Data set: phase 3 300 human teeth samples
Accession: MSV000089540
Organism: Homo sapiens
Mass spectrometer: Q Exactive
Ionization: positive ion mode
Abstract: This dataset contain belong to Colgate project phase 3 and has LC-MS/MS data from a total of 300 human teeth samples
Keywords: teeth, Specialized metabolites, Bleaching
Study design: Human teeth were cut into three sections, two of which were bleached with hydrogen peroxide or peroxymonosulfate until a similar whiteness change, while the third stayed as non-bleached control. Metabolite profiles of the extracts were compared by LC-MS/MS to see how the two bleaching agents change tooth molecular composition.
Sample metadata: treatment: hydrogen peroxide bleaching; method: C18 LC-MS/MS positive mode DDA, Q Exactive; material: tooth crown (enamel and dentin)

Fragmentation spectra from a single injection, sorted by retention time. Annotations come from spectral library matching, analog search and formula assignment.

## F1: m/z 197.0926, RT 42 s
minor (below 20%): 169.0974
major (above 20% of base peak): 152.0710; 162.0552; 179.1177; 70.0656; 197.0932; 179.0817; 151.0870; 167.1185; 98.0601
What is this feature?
Composition C9H13N2O3+; not identified further.
Fragment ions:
  197.0932 = C9H13N2O3+ (precursor)
  179.0817 = C9H11N2O2+
  169.0974 = C8H13N2O2+
  162.0552 = C9H8NO2+
  152.0710 = C8H10NO2+
  151.0870 = C8H11N2O+
  98.0601 = C5H8NO+
  70.0656 = C4H8N+

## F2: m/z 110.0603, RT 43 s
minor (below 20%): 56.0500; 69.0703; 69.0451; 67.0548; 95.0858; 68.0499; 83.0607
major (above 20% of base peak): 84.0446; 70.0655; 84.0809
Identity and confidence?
Composition C6H8NO+; not identified further.
Fragment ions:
  84.0446 = C4H6NO+
  68.0499 = C4H6N+
  67.0548 = C5H7+
  56.0500 = C3H6N+

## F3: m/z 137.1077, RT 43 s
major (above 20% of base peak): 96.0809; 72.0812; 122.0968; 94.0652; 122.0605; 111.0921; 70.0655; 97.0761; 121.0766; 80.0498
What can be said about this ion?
Composition C8H13N2+; not identified further.
Fragment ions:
  121.0766 = C7H9N2+
  111.0921 = C6H11N2+
  97.0761 = C5H9N2+
  96.0809 = C6H10N+
  94.0652 = C6H8N+
  80.0498 = C5H6N+
  72.0812 = C4H10N+
  70.0655 = C4H8N+

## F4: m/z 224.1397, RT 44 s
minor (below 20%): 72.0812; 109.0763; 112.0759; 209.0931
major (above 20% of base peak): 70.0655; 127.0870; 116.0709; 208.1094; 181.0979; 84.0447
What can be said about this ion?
Composition C11H18N3O2+; not identified further.
Fragment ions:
  208.1094 = C10H14N3O2+
  181.0979 = C9H13N2O2+
  127.0870 = C6H11N2O+
  116.0709 = C5H10NO2+
  112.0759 = C6H10NO+
  109.0763 = C6H9N2+
  84.0447 = C4H6NO+
  72.0812 = C4H10N+
  70.0655 = C4H8N+

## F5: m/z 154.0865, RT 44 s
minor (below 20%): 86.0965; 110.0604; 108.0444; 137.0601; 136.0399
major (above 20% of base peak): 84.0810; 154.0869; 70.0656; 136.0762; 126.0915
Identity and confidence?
Composition C8H12NO2+; not identified further.
Fragment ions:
  154.0869 = C8H12NO2+ (precursor)
  137.0601 = C8H9O2+
  136.0762 = C8H10NO+
  126.0915 = C7H12NO+
  110.0604 = C6H8NO+
  108.0444 = C6H6NO+
  84.0810 = C5H10N+
  70.0656 = C4H8N+

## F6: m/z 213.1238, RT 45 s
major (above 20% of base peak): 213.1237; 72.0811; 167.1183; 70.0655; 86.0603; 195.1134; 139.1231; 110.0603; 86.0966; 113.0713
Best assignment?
C10H17N2O3+; most likely C10H16N2O3 as [M+H]+. No structure assigned. Class: Carboxylic acids and derivatives.
Fragment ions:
  213.1237 = C10H17N2O3+ (precursor)
  195.1134 = C10H15N2O2+
  167.1183 = C9H15N2O+
  139.1231 = C8H15N2+
  113.0713 = C5H9N2O+
  110.0603 = C6H8NO+
  86.0966 = C5H12N+
  86.0603 = C4H8NO+
  72.0811 = C4H10N+
  70.0655 = C4H8N+

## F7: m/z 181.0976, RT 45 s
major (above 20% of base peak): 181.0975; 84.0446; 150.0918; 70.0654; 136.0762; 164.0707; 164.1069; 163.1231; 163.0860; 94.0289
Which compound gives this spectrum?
Composition C9H13N2O2+; not identified further.
Fragment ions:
  181.0975 = C9H13N2O2+ (precursor)
  164.0707 = C9H10NO2+
  163.0860 = C9H11N2O+
  136.0762 = C8H10NO+
  94.0289 = C5H4NO+
  84.0446 = C4H6NO+
  70.0654 = C4H8N+

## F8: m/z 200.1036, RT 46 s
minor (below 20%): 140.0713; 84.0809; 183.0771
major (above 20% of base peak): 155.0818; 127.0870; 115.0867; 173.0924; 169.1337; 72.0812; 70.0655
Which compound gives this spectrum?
C8H14N3O3+; most likely C8H13N3O3 as [M+H]+. No structure assigned.
Fragment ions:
  183.0771 = C8H11N2O3+
  173.0924 = C7H13N2O3+
  155.0818 = C7H11N2O2+
  140.0713 = C7H10NO2+
  127.0870 = C6H11N2O+
  115.0867 = C5H11N2O+
  84.0809 = C5H10N+
  72.0812 = C4H10N+
  70.0655 = C4H8N+

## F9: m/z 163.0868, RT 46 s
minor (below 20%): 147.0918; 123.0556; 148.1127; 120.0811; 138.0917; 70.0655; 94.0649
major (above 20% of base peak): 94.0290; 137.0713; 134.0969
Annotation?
Composition C9H11N2O+; not identified further.
Fragment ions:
  137.0713 = C7H9N2O+
  123.0556 = C6H7N2O+
  120.0811 = C8H10N+
  94.0649 = C6H8N+
  94.0290 = C5H4NO+
  70.0655 = C4H8N+

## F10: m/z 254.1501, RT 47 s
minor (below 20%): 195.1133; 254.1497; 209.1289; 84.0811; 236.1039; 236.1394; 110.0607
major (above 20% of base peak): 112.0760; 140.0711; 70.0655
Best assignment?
C12H20N3O3+; most likely C12H19N3O3 as [M+H]+. No structure assigned.
Fragment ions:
  254.1497 = C12H20N3O3+ (precursor)
  236.1394 = C12H18N3O2+
  209.1289 = C11H17N2O2+
  195.1133 = C10H15N2O2+
  140.0711 = C7H10NO2+
  112.0760 = C6H10NO+
  110.0607 = C6H8NO+
  84.0811 = C5H10N+
  70.0655 = C4H8N+
Candidates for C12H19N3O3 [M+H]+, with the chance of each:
  CC(=O)N1CCCC1C(=O)N1CCCC1C(N)=O, p=49%
  CC=C(NC(=O)C1CCCN1C(C)=O)C(=O)NC, p=3%
  something else, p=48%

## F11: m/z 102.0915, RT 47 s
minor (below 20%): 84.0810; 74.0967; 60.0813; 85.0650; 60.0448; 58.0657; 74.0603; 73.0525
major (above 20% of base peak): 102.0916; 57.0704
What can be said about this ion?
Composition C5H12NO+; not identified further.
Fragment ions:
  102.0916 = C5H12NO+ (precursor)
  85.0650 = C5H9O+
  84.0810 = C5H10N+
  74.0967 = C4H12N+
  74.0603 = C3H8NO+
  60.0813 = C3H10N+
  60.0448 = C2H6NO+
  58.0657 = C3H8N+
  57.0704 = C4H9+

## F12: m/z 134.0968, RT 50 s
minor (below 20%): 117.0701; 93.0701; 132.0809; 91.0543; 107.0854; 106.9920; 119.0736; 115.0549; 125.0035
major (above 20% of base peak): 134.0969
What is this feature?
Composition C9H12N+; not identified further. Possibly formed in the source.
Fragment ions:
  134.0969 = C9H12N+ (precursor)
  117.0701 = C9H9+
  107.0854 = C8H11+
  93.0701 = C7H9+
  91.0543 = C7H7+

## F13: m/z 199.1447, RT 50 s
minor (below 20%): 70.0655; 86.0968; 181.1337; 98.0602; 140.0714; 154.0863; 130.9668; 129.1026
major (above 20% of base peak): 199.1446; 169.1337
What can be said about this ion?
Best ion formula, uncertain: C10H19N2O2+.
Fragment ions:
  199.1446 = C10H19N2O2+ (precursor)
  181.1337 = C10H17N2O+
  169.1337 = C9H17N2O+
  154.0863 = C8H12NO2+
  140.0714 = C7H10NO2+
  129.1026 = C6H13N2O+
  98.0602 = C5H8NO+
  86.0968 = C5H12N+
  70.0655 = C4H8N+

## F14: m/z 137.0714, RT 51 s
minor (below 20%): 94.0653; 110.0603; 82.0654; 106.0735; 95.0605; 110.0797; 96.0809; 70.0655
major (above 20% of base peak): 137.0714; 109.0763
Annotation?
Composition C7H9N2O+; not identified further.
Fragment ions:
  137.0714 = C7H9N2O+ (precursor)
  110.0603 = C6H8NO+
  109.0763 = C6H9N2+
  95.0605 = C5H7N2+
  94.0653 = C6H8N+
  82.0654 = C5H8N+
  70.0655 = C4H8N+

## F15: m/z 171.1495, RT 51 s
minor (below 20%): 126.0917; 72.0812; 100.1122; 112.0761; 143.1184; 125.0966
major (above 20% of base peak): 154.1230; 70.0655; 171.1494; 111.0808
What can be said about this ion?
C9H19N2O+; most likely C9H18N2O as [M+H]+. No structure assigned.
Fragment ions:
  171.1494 = C9H19N2O+ (precursor)
  154.1230 = C9H16NO+
  143.1184 = C7H15N2O+
  126.0917 = C7H12NO+
  125.0966 = C8H13O+
  112.0761 = C6H10NO+
  111.0808 = C7H11O+
  100.1122 = C6H14N+
  72.0812 = C4H10N+
  70.0655 = C4H8N+

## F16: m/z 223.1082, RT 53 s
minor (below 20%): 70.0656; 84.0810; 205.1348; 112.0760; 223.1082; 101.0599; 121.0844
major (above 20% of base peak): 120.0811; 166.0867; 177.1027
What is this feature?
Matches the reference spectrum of Glycyl-L-phenylalanine. Formula C11H14N2O3, ion [M+H]+, structure NCC(=O)NC(Cc1ccccc1)C(=O)O.
Fragment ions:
  223.1082 = C11H15N2O3+ (precursor)
  177.1027 = C10H13N2O+
  166.0867 = C9H12NO2+
  120.0811 = C8H10N+ phenylalanine immonium

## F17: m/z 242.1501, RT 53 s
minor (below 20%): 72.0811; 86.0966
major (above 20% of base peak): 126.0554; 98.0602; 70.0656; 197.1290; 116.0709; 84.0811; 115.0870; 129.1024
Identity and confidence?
Composition C11H20N3O3+; not identified further. Class: Carboxylic acids and derivatives.
Fragment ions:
  197.1290 = C10H17N2O2+
  129.1024 = C6H13N2O+
  126.0554 = C6H8NO2+
  116.0709 = C5H10NO2+
  115.0870 = C5H11N2O+
  98.0602 = C5H8NO+
  86.0966 = C5H12N+
  84.0811 = C5H10N+
  72.0811 = C4H10N+
  70.0656 = C4H8N+

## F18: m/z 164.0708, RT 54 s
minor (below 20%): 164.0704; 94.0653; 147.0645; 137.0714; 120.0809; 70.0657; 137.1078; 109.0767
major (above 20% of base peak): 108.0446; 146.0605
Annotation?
C9H10NO2+; most likely C9H9NO2 as [M+H]+. No structure assigned.
Fragment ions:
  164.0704 = C9H10NO2+ (precursor)
  146.0605 = C9H8NO+
  120.0809 = C8H10N+
  108.0446 = C6H6NO+
  94.0653 = C6H8N+

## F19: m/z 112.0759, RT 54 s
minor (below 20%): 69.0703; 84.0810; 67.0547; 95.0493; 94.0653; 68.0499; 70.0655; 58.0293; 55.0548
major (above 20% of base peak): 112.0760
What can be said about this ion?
Composition C6H10NO+; not identified further. Possibly formed in the source.
Fragment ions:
  112.0760 = C6H10NO+ (precursor)
  95.0493 = C6H7O+
  94.0653 = C6H8N+
  84.0810 = C5H10N+
  70.0655 = C4H8N+
  69.0703 = C5H9+
  68.0499 = C4H6N+
  67.0547 = C5H7+
  58.0293 = C2H4NO+
  55.0548 = C4H7+

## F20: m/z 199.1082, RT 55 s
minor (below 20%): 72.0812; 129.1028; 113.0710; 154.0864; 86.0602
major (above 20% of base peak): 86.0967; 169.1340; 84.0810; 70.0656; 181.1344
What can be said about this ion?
Composition C9H15N2O3+; not identified further.
Fragment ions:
  154.0864 = C8H12NO2+
  129.1028 = C6H13N2O+
  113.0710 = C5H9N2O+
  86.0967 = C5H12N+
  86.0602 = C4H8NO+
  84.0810 = C5H10N+
  72.0812 = C4H10N+
  70.0656 = C4H8N+

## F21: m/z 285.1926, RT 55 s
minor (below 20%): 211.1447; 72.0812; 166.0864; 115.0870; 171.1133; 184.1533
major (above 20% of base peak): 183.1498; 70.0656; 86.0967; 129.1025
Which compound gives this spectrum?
Level 3: C13H24N4O3 | [M+H]+ | Melanostatin or isomer | CC(C)CC(NC(=O)C1CCCN1)C(=O)NCC(N)=O.
Fragment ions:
  211.1447 = C11H19N2O2+
  183.1498 = C10H19N2O+
  171.1133 = C8H15N2O2+
  86.0967 = C5H12N+
  70.0656 = C4H8N+

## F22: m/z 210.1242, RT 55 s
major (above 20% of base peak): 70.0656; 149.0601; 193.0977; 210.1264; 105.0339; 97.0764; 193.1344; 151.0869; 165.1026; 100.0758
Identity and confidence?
Composition C10H16N3O2+; not identified further.
Fragment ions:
  210.1264 = C10H16N3O2+ (precursor)
  193.0977 = C10H13N2O2+
  165.1026 = C9H13N2O+
  151.0869 = C8H11N2O+
  149.0601 = C9H9O2+
  105.0339 = C7H5O+
  100.0758 = C5H10NO+
  97.0764 = C5H9N2+
  70.0656 = C4H8N+

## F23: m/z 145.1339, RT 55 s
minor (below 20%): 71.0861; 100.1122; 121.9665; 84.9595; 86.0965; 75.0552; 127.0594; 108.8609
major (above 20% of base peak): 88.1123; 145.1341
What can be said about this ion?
C7H17N2O+; most likely C7H16N2O as [M+H]+. No structure assigned. Class: Carboxylic acids and derivatives.
Fragment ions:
  145.1341 = C7H17N2O+ (precursor)
  100.1122 = C6H14N+
  88.1123 = C5H14N+
  71.0861 = C5H11+

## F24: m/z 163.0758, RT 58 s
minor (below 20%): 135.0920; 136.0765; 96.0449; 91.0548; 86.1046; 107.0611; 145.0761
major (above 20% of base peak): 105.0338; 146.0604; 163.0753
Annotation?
Composition C10H11O2+; not identified further. Possibly formed in the source.
Fragment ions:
  163.0753 = C10H11O2+ (precursor)
  105.0338 = C7H5O+
  91.0548 = C7H7+

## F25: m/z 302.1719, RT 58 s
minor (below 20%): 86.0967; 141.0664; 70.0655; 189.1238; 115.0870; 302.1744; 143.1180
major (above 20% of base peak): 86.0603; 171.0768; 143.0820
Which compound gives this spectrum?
C13H24N3O5+; most likely C13H23N3O5 as [M+H]+. No structure assigned.
Fragment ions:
  302.1744 = C13H24N3O5+ (precursor)
  189.1238 = C8H17N2O3+
  171.0768 = C7H11N2O3+
  143.1180 = C7H15N2O+
  143.0820 = C6H11N2O2+
  141.0664 = C6H9N2O2+
  115.0870 = C5H11N2O+
  86.0967 = C5H12N+
  86.0603 = C4H8NO+
  70.0655 = C4H8N+
Candidates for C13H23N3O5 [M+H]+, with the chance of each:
  CC(C)CC(NC(=O)CNC(=O)C1CC(O)CN1)C(=O)O (in silico), p=10%
  CCC(C)C(NC(=O)CNC(=O)C1CC(O)CN1)C(=O)O (in silico), p=6%
  something else, p=84%

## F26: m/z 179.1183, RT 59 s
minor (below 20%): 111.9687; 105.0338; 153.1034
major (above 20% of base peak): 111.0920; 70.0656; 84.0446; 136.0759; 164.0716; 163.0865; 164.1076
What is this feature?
Composition C10H15N2O+; not identified further.
Fragment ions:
  163.0865 = C9H11N2O+
  153.1034 = C8H13N2O+
  136.0759 = C8H10NO+
  111.0920 = C6H11N2+
  105.0338 = C7H5O+
  84.0446 = C4H6NO+
  70.0656 = C4H8N+

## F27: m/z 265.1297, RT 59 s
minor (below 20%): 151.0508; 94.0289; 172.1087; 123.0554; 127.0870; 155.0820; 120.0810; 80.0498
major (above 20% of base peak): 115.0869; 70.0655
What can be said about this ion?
C12H17N4O3+; most likely C12H16N4O3 as [M+H]+. No structure assigned. Class: Carboxylic acids and derivatives.
Fragment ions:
  172.1087 = C7H14N3O2+
  155.0820 = C7H11N2O2+
  151.0508 = C7H7N2O2+
  127.0870 = C6H11N2O+
  123.0554 = C6H7N2O+
  120.0810 = C8H10N+
  115.0869 = C5H11N2O+
  94.0289 = C5H4NO+
  80.0498 = C5H6N+
  70.0655 = C4H8N+

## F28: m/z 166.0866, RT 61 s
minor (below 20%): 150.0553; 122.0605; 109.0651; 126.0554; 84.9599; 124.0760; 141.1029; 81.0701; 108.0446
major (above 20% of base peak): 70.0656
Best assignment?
Composition C9H12NO2+; not identified further.
Fragment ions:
  150.0553 = C8H8NO2+
  126.0554 = C6H8NO2+
  124.0760 = C7H10NO+
  122.0605 = C7H8NO+
  109.0651 = C7H9O+
  108.0446 = C6H6NO+
  81.0701 = C6H9+
  70.0656 = C4H8N+

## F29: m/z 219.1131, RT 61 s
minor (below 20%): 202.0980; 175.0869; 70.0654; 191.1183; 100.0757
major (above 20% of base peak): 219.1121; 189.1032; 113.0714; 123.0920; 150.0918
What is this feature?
Composition C12H15N2O2+; not identified further.
Fragment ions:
  219.1121 = C12H15N2O2+ (precursor)
  191.1183 = C11H15N2O+
  189.1032 = C11H13N2O+
  175.0869 = C10H11N2O+
  150.0918 = C9H12NO+
  123.0920 = C7H11N2+
  113.0714 = C5H9N2O+
  100.0757 = C5H10NO+
  70.0654 = C4H8N+

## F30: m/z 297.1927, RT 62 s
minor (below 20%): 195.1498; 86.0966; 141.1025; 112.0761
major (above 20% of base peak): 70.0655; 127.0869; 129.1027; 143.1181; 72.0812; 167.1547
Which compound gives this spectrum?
C14H25N4O3+; most likely C14H24N4O3 as [M+H]+. No structure assigned. Class: Carboxylic acids and derivatives.
Fragment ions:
  195.1498 = C11H19N2O+
  167.1547 = C10H19N2+
  143.1181 = C7H15N2O+
  141.1025 = C7H13N2O+
  129.1027 = C6H13N2O+
  127.0869 = C6H11N2O+
  112.0761 = C6H10NO+
  86.0966 = C5H12N+
  72.0812 = C4H10N+
  70.0655 = C4H8N+
